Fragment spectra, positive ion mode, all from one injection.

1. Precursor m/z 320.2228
msms = [(91.054,52,"C7H7+"),(93.070,3,"C7H9+"),(121.101,12,"C9H13+"),(125.096,2),(136.112,2),(167.107,9,"C10H15O2+"),(185.117,15,"C10H17O3+"),(228.160,19,"C12H22NO3+ (C7H8 lost)"),(320.222,100,"C19H30NO3+ (precursor)")]
-> The ion is C19H30NO3+. Retention 145 s.

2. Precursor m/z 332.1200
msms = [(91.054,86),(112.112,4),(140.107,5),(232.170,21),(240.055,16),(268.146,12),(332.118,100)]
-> Not annotated. Retention 152 s.

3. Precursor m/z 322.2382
msms = [(91.054,45,"C7H7+"),(214.180,5,"C12H24NO2+"),(230.175,10,"C12H24NO3+ (C7H8 lost)"),(322.237,100,"C19H32NO3+ (precursor)")]
-> The ion is C19H32NO3+. Retention 154 s.

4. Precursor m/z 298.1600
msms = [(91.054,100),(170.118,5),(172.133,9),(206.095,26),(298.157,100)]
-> No confident match or formula. Retention 155 s.

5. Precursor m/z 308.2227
msms = [(91.054,51,"C7H7+"),(198.149,2,"C11H20NO2+"),(200.165,19,"C11H22NO2+"),(216.065,2),(216.160,24,"C11H22NO3+ (C7H8 lost)"),(308.222,100,"C18H30NO3+ (precursor)")]
-> Ion formula probably C18H30NO3+. Retention 156 s.

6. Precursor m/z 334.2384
msms = [(81.070,1),(84.081,2),(91.054,46,"C7H7+"),(93.070,1),(107.086,1),(135.117,13,"C10H15+"),(153.128,1),(181.122,6,"C11H17O2+"),(199.133,21,"C11H19O3+"),(242.176,20,"C13H24NO3+ (C7H8 lost)"),(334.238,100,"C20H32NO3+ (precursor)")]
-> The ion is C20H32NO3+. Retention 161 s.
Chance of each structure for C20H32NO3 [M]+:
C[N+](C)(CCCCC(=O)CCCCCC(=O)O)Cc1ccccc1 (in silico) 0.11
not listed 0.89

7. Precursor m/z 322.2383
msms = [(91.054,49,"C7H7+"),(184.170,5,"C11H22NO+"),(230.175,20,"C12H24NO3+ (C7H8 lost)"),(276.232,12,"C18H30NO+ (CH2O2 lost)"),(322.238,100,"C19H32NO3+ (precursor)")]
-> The ion is C19H32NO3+. Retention 163 s.

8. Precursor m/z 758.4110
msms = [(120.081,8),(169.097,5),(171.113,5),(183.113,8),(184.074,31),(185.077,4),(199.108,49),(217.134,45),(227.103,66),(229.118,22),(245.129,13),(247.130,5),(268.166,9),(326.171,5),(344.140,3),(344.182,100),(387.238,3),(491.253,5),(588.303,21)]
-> Unassigned. Retention 166 s.

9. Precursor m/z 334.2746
msms = [(91.054,43,"C7H7+"),(163.149,1),(181.159,3,"C12H21O+"),(199.168,3,"C12H23O2+"),(226.217,8,"C14H28NO+"),(242.212,21,"C14H28NO2+ (C7H8 lost)"),(334.274,100,"C21H36NO2+ (precursor)")]
-> Ion C21H36NO2+, likely [M]+ of C21H36NO2; structure open. Retention 176 s.
Chance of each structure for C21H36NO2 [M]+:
C[N+](C)(CCCCCCCCCCCC(=O)O)Cc1ccccc1 (in silico) 0.23
not listed 0.77

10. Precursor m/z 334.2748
msms = [(91.054,35,"C7H7+"),(224.201,1),(226.217,10,"C14H28NO+"),(242.212,18,"C14H28NO2+ (C7H8 lost)"),(334.274,100,"C21H36NO2+ (precursor)")]
-> Ion C21H36NO2+, likely [M]+ of C21H36NO2; structure open. Retention 181 s.
Chance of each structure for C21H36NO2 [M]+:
C[N+](C)(CCCCCCCCCCCC(=O)O)Cc1ccccc1 (in silico) 0.23
not listed 0.77

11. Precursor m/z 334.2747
msms = [(79.055,1),(81.070,3,"C6H9+"),(83.086,1,"C6H11+"),(84.014,1),(85.065,7,"C5H9O+"),(87.044,1),(91.054,33,"C7H7+"),(95.086,5,"C7H11+"),(97.065,2,"C6H9O+"),(107.085,2,"C8H11+"),(111.080,2,"C7H11O+"),(122.927,1),(136.112,11,"C9H14N+"),(163.148,2,"C12H19+"),(181.159,9,"C12H21O+"),(199.170,13,"C12H23O2+"),(226.217,3,"C14H28NO+"),(242.212,7,"C14H28NO2+ (C7H8 lost)"),(248.201,2,"C16H26NO+ (C5H10O lost)"),(262.217,6,"C17H28NO+ (C4H8O lost)"),(328.937,1),(331.743,1),(334.274,100,"C21H36NO2+ (precursor)")]
-> The ion is C21H36NO2+. Likely class: Benzene and substituted derivatives. Retention 192 s.

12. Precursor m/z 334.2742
msms = [(81.070,2,"C6H9+"),(85.065,3,"C5H9O+"),(91.054,34,"C7H7+"),(95.086,1),(97.065,3,"C6H9O+"),(111.080,3,"C7H11O+"),(142.123,2,"C8H16NO+"),(144.138,1),(181.159,7,"C12H21O+"),(199.169,3,"C12H23O2+"),(226.217,11,"C14H28NO+"),(234.186,6,"C15H24NO+"),(242.212,7,"C14H28NO2+ (C7H8 lost)"),(334.274,100,"C21H36NO2+ (precursor)")]
-> The ion is C21H36NO2+. Retention 197 s.

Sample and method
Organism or sample type: Cucumis melo
Instrument: Q Exactive
Sample metadata: time: 5 days; material: root, start section
Title: bacterized roots
Tags: Bacterized melon roots
